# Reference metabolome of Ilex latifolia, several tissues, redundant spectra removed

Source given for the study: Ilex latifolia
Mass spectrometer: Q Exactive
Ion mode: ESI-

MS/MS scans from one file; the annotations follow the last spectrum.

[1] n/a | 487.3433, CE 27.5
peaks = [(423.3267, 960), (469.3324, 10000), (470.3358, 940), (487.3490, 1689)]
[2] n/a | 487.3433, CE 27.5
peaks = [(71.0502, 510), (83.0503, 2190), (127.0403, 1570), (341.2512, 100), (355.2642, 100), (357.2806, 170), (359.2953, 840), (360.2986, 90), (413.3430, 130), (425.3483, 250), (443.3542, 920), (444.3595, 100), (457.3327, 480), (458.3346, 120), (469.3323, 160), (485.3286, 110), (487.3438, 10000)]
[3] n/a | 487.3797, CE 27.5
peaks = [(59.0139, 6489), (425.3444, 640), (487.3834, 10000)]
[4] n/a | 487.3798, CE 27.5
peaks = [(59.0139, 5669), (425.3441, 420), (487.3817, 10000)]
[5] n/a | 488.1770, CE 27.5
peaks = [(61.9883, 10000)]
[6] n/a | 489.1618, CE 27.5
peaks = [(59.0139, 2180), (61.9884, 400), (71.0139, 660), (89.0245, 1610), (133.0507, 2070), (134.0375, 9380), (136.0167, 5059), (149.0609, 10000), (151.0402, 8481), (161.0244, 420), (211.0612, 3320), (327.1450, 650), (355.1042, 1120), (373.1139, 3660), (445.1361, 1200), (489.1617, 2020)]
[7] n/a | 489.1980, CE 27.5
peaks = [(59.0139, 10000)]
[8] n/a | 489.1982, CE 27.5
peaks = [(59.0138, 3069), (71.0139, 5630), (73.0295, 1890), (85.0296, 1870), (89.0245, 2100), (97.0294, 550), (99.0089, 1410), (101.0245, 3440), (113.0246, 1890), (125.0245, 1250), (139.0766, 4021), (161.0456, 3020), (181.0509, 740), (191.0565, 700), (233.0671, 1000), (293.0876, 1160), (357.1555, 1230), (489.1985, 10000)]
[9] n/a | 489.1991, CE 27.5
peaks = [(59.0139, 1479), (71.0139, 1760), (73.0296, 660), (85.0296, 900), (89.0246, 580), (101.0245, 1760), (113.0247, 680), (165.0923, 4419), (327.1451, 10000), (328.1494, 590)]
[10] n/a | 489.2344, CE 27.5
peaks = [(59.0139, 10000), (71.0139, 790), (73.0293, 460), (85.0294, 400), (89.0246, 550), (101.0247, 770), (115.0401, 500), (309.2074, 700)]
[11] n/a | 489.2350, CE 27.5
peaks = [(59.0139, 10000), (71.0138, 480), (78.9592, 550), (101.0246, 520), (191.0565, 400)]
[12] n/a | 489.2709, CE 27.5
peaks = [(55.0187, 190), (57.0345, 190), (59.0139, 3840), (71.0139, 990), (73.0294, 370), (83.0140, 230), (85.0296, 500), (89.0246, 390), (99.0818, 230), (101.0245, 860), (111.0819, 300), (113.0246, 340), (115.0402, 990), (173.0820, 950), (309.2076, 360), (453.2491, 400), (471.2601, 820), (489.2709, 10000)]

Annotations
1 (487.3433): The ion is C30H47O5-.
Assigned peaks: m/z 487.3490 precursor; m/z 469.3324 C30H45O4- (H2O lost); m/z 423.3267 C29H43O2- (CH2O2 + H2O lost)
2 (487.3433): The ion is C30H47O5-.
Assigned peaks: m/z 487.3438 precursor; m/z 469.3323 C30H45O4- (H2O lost); m/z 457.3327 C29H45O4- (CH2O lost); m/z 443.3542 C29H47O3- (CO2 lost); m/z 413.3430 C28H45O2- (C2H2O3 lost); m/z 359.2953 C24H39O2-; m/z 357.2806 C24H37O2-; m/z 355.2642 C24H35O2-; m/z 127.0403 C6H7O3-; m/z 83.0503 C5H7O-; m/z 71.0502 C4H7O-
3 (487.3797): No annotation.
4 (487.3798): The ion is C31H51O4-.
Assigned peaks: m/z 487.3817 precursor; m/z 425.3441 C29H45O2- (C2H6O2 lost); m/z 59.0139 C2H3O2-
5 (488.1770): Precursor ion composition C21H30NO12-; no structure assigned.
6 (489.1618): The ion is C21H29O13-.
Assigned peaks: m/z 489.1617 precursor; m/z 445.1361 C19H25O12- (C2H4O lost); m/z 373.1139 C16H21O10-; m/z 355.1042 C16H19O9-; m/z 327.1450 C16H23O7-; m/z 211.0612 C10H11O5-; m/z 161.0244 C9H5O3-; m/z 151.0402 C8H7O3-; m/z 149.0609 C9H9O2-; m/z 136.0167 C7H4O3-•; m/z 134.0375 C8H6O2-•; m/z 133.0507 C5H9O4-; m/z 89.0245 C3H5O3-; m/z 71.0139 C3H3O2-; m/z 59.0139 C2H3O2-
7 (489.1980): Precursor ion composition C22H33O12-; no structure assigned.
Assigned peaks: m/z 59.0139 C2H3O2-
8 (489.1982): Level 3: related to the [M-H]- ion of a known compound, CC1(C)C2CC=C(COC3OC(COC4OCC(O)(CO)C4O)C(O)C(O)C3O)C1C2, with +CO2 (+43.9898 Da). So [M-H]- of C22H34O12. Most simply a carboxyl group added, position undetermined. The formula is firmer than the structure.
Assigned peaks: m/z 489.1985 precursor; m/z 357.1555 C17H25O8-; m/z 293.0876 C11H17O9-; m/z 233.0671 C9H13O7-; m/z 191.0565 C7H11O6-; m/z 161.0456 C6H9O5-; m/z 125.0245 C6H5O3-; m/z 113.0246 C5H5O3-; m/z 101.0245 C4H5O3-; m/z 99.0089 C4H3O3-; m/z 97.0294 C5H5O2-; m/z 89.0245 C3H5O3-; m/z 85.0296 C4H5O2-; m/z 73.0295 C3H5O2-; m/z 71.0139 C3H3O2-; m/z 59.0138 C2H3O2-
9 (489.1991): C22H33O12-; most likely C22H34O12 as [M-H]-. No structure assigned.
Assigned peaks: m/z 327.1451 C16H23O7-; m/z 165.0923 C10H13O2-; m/z 113.0247 C5H5O3-; m/z 101.0245 C4H5O3-; m/z 89.0246 C3H5O3-; m/z 85.0296 C4H5O2-; m/z 73.0296 C3H5O2-; m/z 71.0139 C3H3O2-; m/z 59.0139 C2H3O2-
10 (489.2344): The ion is C23H37O11-.
Assigned peaks: m/z 309.2074 C18H29O4-; m/z 115.0401 C5H7O3-; m/z 101.0247 C4H5O3-; m/z 89.0246 C3H5O3-; m/z 85.0294 C4H5O2-; m/z 73.0293 C3H5O2-; m/z 71.0139 C3H3O2-; m/z 59.0139 C2H3O2-
11 (489.2350): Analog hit: Geranyl 6-O-alpha-L-arabinofuranosyl-beta-D-glucopyranoside | CC(C)=CCCC(C)=CCOC1OC(COC2OC(CO)C(O)C2O)C(O)C(O)C1O | [M-H]- | delta +42.0106 | +C2H2O. Likely C23H38O11, observed as [M-H]-. Suggests an acetyl group added. The scaffold is a hypothesis.
Assigned peaks: m/z 101.0246 C4H5O3-; m/z 71.0138 C3H3O2-; m/z 59.0139 C2H3O2-
12 (489.2709): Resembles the [M-H]- spectrum of Geranyl 6-O-alpha-L-arabinofuranosyl-beta-D-glucopyranoside (CC(C)=CCCC(C)=CCOC1OC(COC2OC(CO)C(O)C2O)C(O)C(O)C1O, m/z 447.2236); the precursor differs by +C3H6. That gives C24H42O10 ([M-H]-). The link is tentative.
Assigned peaks: m/z 489.2709 precursor; m/z 173.0820 C8H13O4-; m/z 115.0402 C5H7O3-; m/z 113.0246 C5H5O3-; m/z 111.0819 C7H11O-; m/z 101.0245 C4H5O3-; m/z 99.0818 C6H11O-; m/z 89.0246 C3H5O3-; m/z 85.0296 C4H5O2-; m/z 83.0140 C4H3O2-; m/z 73.0294 C3H5O2-; m/z 71.0139 C3H3O2-; m/z 59.0139 C2H3O2-; m/z 57.0345 C3H5O-; m/z 55.0187 C3H3O-
